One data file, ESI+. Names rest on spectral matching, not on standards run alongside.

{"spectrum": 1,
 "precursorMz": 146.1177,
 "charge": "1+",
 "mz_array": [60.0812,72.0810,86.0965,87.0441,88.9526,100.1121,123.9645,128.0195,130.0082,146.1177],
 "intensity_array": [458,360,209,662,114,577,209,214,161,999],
 "ion": ["C3H10N+","C4H10N+","C5H12N+","C4H7O2+","","C6H14N+","","","","C7H16NO2+ (precursor)"]}
Ion formula C7H16NO2+; adduct and structure open. Elutes at 1.0 min.

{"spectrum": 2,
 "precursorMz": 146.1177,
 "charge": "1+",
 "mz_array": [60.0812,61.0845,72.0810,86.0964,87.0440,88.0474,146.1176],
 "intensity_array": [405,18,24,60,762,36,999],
 "ion": ["C3H10N+","","","C5H12N+","C4H7O2+","","C7H16NO2+ (precursor)"]}
Ion formula C7H16NO2+; adduct and structure open. Elutes at 0.3 min.

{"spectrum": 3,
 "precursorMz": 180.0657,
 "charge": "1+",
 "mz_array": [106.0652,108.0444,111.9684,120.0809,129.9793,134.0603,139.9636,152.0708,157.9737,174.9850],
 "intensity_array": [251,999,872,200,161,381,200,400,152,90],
 "ion": ["C7H8N+","C6H6NO+","","","","C8H8NO+","","C8H10NO2+","",""]}
Ion formula C9H10NO3+; adduct and structure open. Elutes at 1.4 min.
Possible structures (probability): 2-[2-formyl-5-(hydroxymethyl)pyrrol-1-yl]propanoic acid, CC(C(=O)O)n1c(C=O)ccc1CO as [M+H-H2O]+ (in silico), p=0.09 | CC1C(=O)OCc2ccc(C=O)n21 as [M+H]+, p=0.08 | something else, p=0.83

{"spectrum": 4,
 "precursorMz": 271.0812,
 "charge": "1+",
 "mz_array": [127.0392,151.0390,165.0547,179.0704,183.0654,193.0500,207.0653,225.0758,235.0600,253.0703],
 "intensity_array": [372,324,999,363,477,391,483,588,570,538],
 "ion": ["C6H7O3+","C8H7O3+","C9H9O3+","C10H11O3+","C9H11O4+","C10H9O4+","C11H11O4+","C11H13O5+","C12H11O5+","C12H13O6+"]}
Ion formula C12H15O7+; adduct and structure open. Elutes at 0.9 min.

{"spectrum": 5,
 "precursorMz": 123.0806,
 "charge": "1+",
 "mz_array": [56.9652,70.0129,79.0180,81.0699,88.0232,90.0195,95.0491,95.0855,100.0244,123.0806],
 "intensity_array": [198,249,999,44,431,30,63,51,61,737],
 "ion": ["","","C5H3O+","C6H9+","","","C6H7O+","C7H11+","","C8H11O+ (precursor)"]}
Ion C8H11O+, likely [M+H]+ of C8H10O; structure open. Elutes at 2.2 min.

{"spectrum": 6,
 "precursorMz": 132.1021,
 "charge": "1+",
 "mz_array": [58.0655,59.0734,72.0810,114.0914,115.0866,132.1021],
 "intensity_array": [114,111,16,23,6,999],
 "ion": ["C3H8N+","","C4H10N+","C6H12NO+","","C6H14NO2+ (precursor)"]}
Ion C6H14NO2+, likely [M+H]+ of C6H13NO2; structure open. Elutes at 0.3 min.

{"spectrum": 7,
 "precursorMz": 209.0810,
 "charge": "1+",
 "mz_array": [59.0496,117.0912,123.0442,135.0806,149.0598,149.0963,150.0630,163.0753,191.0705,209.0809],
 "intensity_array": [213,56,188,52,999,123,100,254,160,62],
 "ion": ["C3H7O+","","C7H7O2+","C9H11O+","C9H9O2+","","","C10H11O2+","C11H11O3+","C11H13O4+ (precursor)"]}
Ion formula C11H13O4+; adduct and structure open. Elutes at 2.2 min.

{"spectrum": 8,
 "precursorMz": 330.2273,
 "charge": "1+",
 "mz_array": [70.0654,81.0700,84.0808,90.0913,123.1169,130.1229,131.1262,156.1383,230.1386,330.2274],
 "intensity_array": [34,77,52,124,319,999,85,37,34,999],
 "ion": ["","C6H9+","C5H10N+","C4H12NO+","C9H15+","C7H16NO+","","","","C17H32NO5+ (precursor)"]}
Ion C17H32NO5+, likely [M+H]+ of C17H31NO5; structure open. Elutes at 2.4 min.

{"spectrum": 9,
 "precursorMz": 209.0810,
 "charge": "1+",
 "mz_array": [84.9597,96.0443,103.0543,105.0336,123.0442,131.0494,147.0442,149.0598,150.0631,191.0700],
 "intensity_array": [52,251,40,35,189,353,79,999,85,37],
 "ion": ["","","","","C7H7O2+","C9H7O+","C9H7O2+","C9H9O2+","",""]}
Ion formula C11H13O4+; adduct and structure open. Elutes at 1.6 min.

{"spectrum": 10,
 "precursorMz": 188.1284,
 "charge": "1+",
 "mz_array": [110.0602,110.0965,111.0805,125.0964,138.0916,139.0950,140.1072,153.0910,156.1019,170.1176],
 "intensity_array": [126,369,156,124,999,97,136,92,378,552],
 "ion": ["C6H8NO+","C7H12N+","C7H11O+","C8H13O+","C8H12NO+","","C8H14NO+","C9H13O2+","C8H14NO2+","C9H16NO2+"]}
Ion formula C9H18NO3+; adduct and structure open. Elutes at 2.3 min.

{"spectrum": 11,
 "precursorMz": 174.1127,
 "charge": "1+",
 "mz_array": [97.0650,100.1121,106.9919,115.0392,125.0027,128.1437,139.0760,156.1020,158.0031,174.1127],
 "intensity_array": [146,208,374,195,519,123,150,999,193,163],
 "ion": ["C6H9O+","C6H14N+","","C5H7O3+","","","C8H11O2+","C8H14NO2+","","C8H16NO3+ (precursor)"]}
Ion formula C8H16NO3+; adduct and structure open. Elutes at 1.8 min.

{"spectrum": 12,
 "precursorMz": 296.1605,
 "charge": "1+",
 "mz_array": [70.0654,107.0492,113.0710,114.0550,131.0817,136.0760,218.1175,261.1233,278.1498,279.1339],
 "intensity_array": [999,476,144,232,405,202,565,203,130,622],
 "ion": ["C4H8N+","C7H7O+","C5H9N2O+","C5H8NO2+","C5H11N2O2+","C8H10NO+","C13H16NO2+","C14H17N2O3+","C14H20N3O3+","C14H19N2O4+"]}
Ion formula C14H22N3O4+; adduct and structure open. Elutes at 1.5 min.

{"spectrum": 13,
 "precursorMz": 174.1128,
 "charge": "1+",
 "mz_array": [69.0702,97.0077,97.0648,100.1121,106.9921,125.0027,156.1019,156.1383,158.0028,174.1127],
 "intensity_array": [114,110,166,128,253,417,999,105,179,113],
 "ion": ["C5H9+","","C6H9O+","C6H14N+","","","C8H14NO2+","","","C8H16NO3+ (precursor)"]}
Ion formula C8H16NO3+; adduct and structure open. Elutes at 2.0 min.

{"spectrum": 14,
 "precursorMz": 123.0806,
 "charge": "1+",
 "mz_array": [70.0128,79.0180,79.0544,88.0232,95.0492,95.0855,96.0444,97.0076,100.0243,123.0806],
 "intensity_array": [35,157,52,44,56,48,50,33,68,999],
 "ion": ["","C5H3O+","C6H7+","","C6H7O+","C7H11+","","","","C8H11O+ (precursor)"]}
Ion C8H11O+, likely [M+H]+ of C8H10O; structure open. Elutes at 1.3 min.

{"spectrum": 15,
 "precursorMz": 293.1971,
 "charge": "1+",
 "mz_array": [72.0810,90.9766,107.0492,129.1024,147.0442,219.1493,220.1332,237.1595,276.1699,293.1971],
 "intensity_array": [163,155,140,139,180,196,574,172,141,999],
 "ion": ["C4H10N+","","C7H7O+","C6H13N2O+","C9H7O2+","C13H19N2O+","C13H18NO2+","C13H21N2O2+","C15H22N3O2+","C15H25N4O2+ (precursor)"]}
Ion formula probably C15H25N4O2+. Elutes at 1.7 min.

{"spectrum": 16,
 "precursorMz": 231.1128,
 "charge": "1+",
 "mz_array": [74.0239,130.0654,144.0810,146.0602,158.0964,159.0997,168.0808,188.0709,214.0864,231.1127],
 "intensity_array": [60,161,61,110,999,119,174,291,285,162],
 "ion": ["C2H4NO2+","C9H8N+ indolylmethyl (quinolinium)","C10H10N+","C9H8NO+","C11H12N+","","C12H10N+","C11H10NO2+","C13H12NO2+","C13H15N2O2+ (precursor)"]}
C13H14N2O2, seen as [M+H]+. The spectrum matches Tetrahydroharman-3-carboxylic acid, CC1NC(C(=O)O)Cc2c1[nH]c1ccccc21 (MSI level 2). Elutes at 2.1 min.

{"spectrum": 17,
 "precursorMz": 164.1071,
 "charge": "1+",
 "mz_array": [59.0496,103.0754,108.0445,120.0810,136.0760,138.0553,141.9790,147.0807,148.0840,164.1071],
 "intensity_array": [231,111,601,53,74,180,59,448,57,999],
 "ion": ["C3H7O+","","C6H6NO+","C8H10N+","C8H10NO+","","","C10H11O+","","C10H14NO+ (precursor)"]}
Ion formula C10H14NO+; adduct and structure open. Elutes at 0.7 min.

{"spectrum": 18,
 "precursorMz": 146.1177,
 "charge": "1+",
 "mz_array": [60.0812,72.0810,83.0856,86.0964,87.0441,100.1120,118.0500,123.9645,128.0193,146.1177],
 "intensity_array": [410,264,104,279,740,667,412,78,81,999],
 "ion": ["C3H10N+","C4H10N+","C6H11+","C5H12N+","C4H7O2+","C6H14N+","","","","C7H16NO2+ (precursor)"]}
Ion formula C7H16NO2+; adduct and structure open. Elutes at 0.6 min.

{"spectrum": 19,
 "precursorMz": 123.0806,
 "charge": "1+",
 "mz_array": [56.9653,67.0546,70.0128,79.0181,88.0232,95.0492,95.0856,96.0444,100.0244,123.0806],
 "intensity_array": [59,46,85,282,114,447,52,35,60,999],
 "ion": ["","C5H7+","","C5H3O+","","C6H7O+","C7H11+","","","C8H11O+ (precursor)"]}
Ion C8H11O+, likely [M+H]+ of C8H10O; structure open. Elutes at 2.0 min.

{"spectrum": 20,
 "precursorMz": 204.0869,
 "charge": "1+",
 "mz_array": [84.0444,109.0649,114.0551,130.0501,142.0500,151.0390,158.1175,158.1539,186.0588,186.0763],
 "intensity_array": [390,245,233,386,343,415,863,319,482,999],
 "ion": ["C4H6NO+","C7H9O+","C5H8NO2+","C5H8NO3+","C6H8NO3+","C8H7O3+","","","","C8H12NO4+"]}
Ion formula C8H14NO5+; adduct and structure open. Elutes at 0.5 min.

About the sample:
Organism: Homo sapiens
MS platform: Q Exactive
Study design: Stool metabolomics of people with schizophrenia in an aging study, measured by untargeted LC-MS in positive mode across two plates.
Material: stool
Method: positive mode, Q Exactive
Clinical group: schizophrenia
Data set: Schizophrenia and aging study
